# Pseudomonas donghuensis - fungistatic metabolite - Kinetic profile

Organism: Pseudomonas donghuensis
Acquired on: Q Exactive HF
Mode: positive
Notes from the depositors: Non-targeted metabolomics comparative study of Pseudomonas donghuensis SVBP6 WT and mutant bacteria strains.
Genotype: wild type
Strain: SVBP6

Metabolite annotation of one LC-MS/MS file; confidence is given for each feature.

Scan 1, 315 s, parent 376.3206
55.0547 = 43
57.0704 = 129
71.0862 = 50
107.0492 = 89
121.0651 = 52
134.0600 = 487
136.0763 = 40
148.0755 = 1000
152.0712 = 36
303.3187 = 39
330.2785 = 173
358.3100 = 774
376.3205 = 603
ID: Ion C24H42NO2+, likely [M+H]+ of C24H41NO2; structure open.
Fragment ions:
m/z 376.3205 C24H42NO2+ precursor
m/z 358.3100 C24H40NO+ loss of H2O
m/z 330.2785 C22H36NO+ loss of C2H6O
m/z 148.0755 C9H10NO+
m/z 134.0600 C8H8NO+
m/z 121.0651 C8H9O+
m/z 107.0492 C7H7O+
m/z 71.0862 C5H11+
m/z 57.0704 C4H9+
m/z 55.0547 C4H7+

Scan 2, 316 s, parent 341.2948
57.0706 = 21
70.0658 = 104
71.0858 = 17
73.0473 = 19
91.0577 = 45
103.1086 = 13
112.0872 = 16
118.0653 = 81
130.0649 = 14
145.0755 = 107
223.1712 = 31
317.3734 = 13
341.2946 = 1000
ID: Composition C23H37N2+; not identified further.
Fragment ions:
m/z 341.2946 C23H37N2+ precursor
m/z 145.0755 C9H9N2+
m/z 130.0649 C9H8N+
m/z 118.0653 C8H8N+
m/z 71.0858 C5H11+
m/z 70.0658 C4H8N+
m/z 57.0706 C4H9+

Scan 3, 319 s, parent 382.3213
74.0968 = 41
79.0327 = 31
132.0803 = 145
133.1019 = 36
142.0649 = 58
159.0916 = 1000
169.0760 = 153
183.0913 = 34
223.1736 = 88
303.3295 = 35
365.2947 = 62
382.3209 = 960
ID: Best ion formula, uncertain: C25H40N3+. This ion alone may not settle the call.
Fragment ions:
m/z 382.3209 C25H40N3+ precursor
m/z 365.2947 C25H37N2+ loss of NH3
m/z 169.0760 C11H9N2+
m/z 159.0916 C10H11N2+
m/z 142.0649 C10H8N+
m/z 132.0803 C9H10N+
m/z 74.0968 C4H12N+
